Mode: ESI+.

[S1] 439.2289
79.0549 1 (C6H7+) / 81.0700 1 (C6H9+) / 93.0706 1 (C7H9+) / 95.0859 1 (C7H11+) / 107.0855 2 (C8H11+) / 120.0947 1
121.0974 1 / 154.0591 1 / 177.1068 1 / 177.1617 5 / 199.1674 1 / 233.0565 1
237.1861 1 / 243.2022 1 / 259.1656 3 (C15H24NaO2+) / 293.2168 1 / 317.2166 1 / 319.1884 6
320.1917 2 / 377.2341 2 / 378.2264 1 / 379.2085 14 (C19H32NaO6+) / 380.2082 1 / 402.2781 1
437.1499 1 / 437.1875 3 / 437.2502 6 / 439.2299 100 (C21H36NaO8+ (precursor))
ID: Likely formula C21H36O8 ([M+Na]+, ion C21H36NaO8+). Likely class: Carboxylic acids and derivatives. Confidence 0.95. Retention time: 5.8 min.

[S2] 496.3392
86.0983 5 / 104.1061 12 (C5H14NO+) / 124.9987 9 (C2H6O4P+) / 175.1481 3 (C13H19+) / 184.0733 60 (C5H15NO4P+) / 185.0758 11
313.2709 4 / 314.2778 3 / 437.3007 3 (C22H46O6P+) / 446.2817 6 / 446.8201 3 / 478.3225 4
494.4034 2 / 496.3405 100 (C24H51NO7P+ (precursor))
ID: Lipid: LPC 16:0 (C24H50NO7P, [M+H]+). Retention time: 5.9 min.

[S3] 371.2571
81.0338 6 (C5H5O+) / 91.0539 7 (C7H7+) / 109.1001 9 (C8H13+) / 128.0605 7 / 131.0847 8 (C10H11+) / 136.0869 6
145.1006 15 (C11H13+) / 147.1167 52 (C11H15+) / 149.0958 11 (C10H13O+) / 151.1141 6 / 157.1022 11 / 161.1028 8
165.1275 14 (C11H17O+) / 166.1326 7 / 169.1044 6 / 173.1329 7 (C13H17+) / 180.0903 6 / 187.0337 7
193.1277 7 / 197.1347 7 / 199.1471 29 (C15H19+) / 201.1646 10 (C15H21+) / 229.9303 6 / 237.1684 7
243.1696 14 / 246.8003 7 / 257.1558 8 / 307.2415 9 (C23H31+) / 323.2344 8 (C23H31O+) / 325.2498 99 (C23H33O+)
326.2543 29 / 335.2344 19 (C24H31O+) / 336.2361 7 / 353.2453 25 (C24H33O2+) / 354.2539 8 / 371.2581 100 (C24H35O3+ (precursor))
ID: Ion formula C24H35O3+; adduct and structure open. Confidence 1.00. Retention time: 5.2 min.

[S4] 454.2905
98.9821 5 / 116.0105 5 / 125.0312 6 / 135.1165 5 (C10H15+) / 145.0983 5 / 181.1584 7 (C12H21O+)
192.9568 7 / 199.1717 8 / 201.1189 6 / 201.1463 5 / 216.0648 11 / 218.0408 5 (C4H13NO7P+)
240.2387 5 / 249.0211 5 / 258.2625 5 / 271.2536 6 / 282.2787 9 (C18H36NO+) / 313.1932 6
313.2719 100 (C19H37O3+) / 314.2785 24 / 331.1884 5 (C13H32O7P+) / 333.1962 6 / 339.1542 7 (C14H28O7P+) / 391.2161 6
392.2109 9 / 393.2407 11 (C19H38O6P+) / 394.2248 5 / 401.1590 5 / 420.1814 5 / 421.2042 6
432.8315 6 / 435.3206 5 / 436.2803 15 (C21H43NO6P+) / 451.2287 17 / 452.2354 19 / 454.2897 54 (C21H45NO7P+ (precursor))
ID: LPE 16:0, C21H44NO7P, [M+H]+; lysophosphatidylethanolamine by its class-specific fragments. Retention time: 5.9 min.

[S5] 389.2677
145.1009 7 (C11H13+) / 147.1176 15 (C11H15+) / 149.1318 6 (C11H17+) / 185.1307 4 / 211.1503 4 / 213.1618 7
307.2412 7 (C23H31+) / 325.2517 40 (C23H33O+) / 326.2558 8 / 353.2459 16 (C24H33O2+) / 371.2568 100 (C24H35O3+) / 372.2597 29
389.2694 10 (C24H37O4+ (precursor))
ID: Ion formula C24H37O4+; adduct and structure open. Likely class: Steroids and steroid derivatives. Confidence 1.00. Retention time: 5.3 min.

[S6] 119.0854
77.0400 15 / 78.0468 13 (C6H6+•) / 91.0543 40 (C7H7+) / 117.0664 15 / 119.0852 100 (C9H11+ (precursor))
ID: Ion formula C9H11+; adduct and structure open. Confidence 1.00. Retention time: 5.3 min.

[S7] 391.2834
119.0847 4 / 145.1009 17 (C11H13+) / 147.1163 10 / 149.1326 12 (C11H17+) / 159.1173 6 / 161.1320 6 (C12H17+)
199.1474 6 (C15H19+) / 213.1628 7 (C16H21+) / 215.1798 7 (C16H23+) / 227.1779 6 (C17H23+) / 309.2575 61 (C23H33+) / 310.2609 9
327.2626 4 / 337.2526 22 (C24H33O+) / 338.2588 5 / 355.2624 100 (C24H35O2+) / 356.2650 29 / 373.2727 99 (C24H37O3+)
374.2780 31 / 375.2781 4 / 391.2849 25 (C24H39O4+ (precursor))
ID: Putatively 12-Ketolithocholic acid (C24H38O4, [M+H]+): CC(CCC(=O)O)C1CCC2C3CCC4CC(O)CCC4(C)C3CC(=O)C12C. Retention time: 5.2 min.

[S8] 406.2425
107.0865 17 / 121.1024 11 / 149.1319 100 (C11H17+) / 150.1375 5 / 269.1763 4 / 270.1835 4 (C18H24NO+)
307.1486 4 / 327.2139 8 (C18H31O5+) / 329.1959 36 (C17H29O6+) / 330.2024 8
ID: Likely formula C19H32O8 ([M+NH4]+, ion C19H36NO8+). Likely class: Carboxylic acids and derivatives. Confidence 0.96. Retention time: 5.3 min.

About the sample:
Species: Homo sapiens
Instrument: maXis
Study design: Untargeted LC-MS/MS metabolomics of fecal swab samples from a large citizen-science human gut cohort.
Clinical group: healthy
Extract: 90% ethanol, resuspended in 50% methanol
Material: feces
Dataset: AmericanGut3K dataset
MassIVE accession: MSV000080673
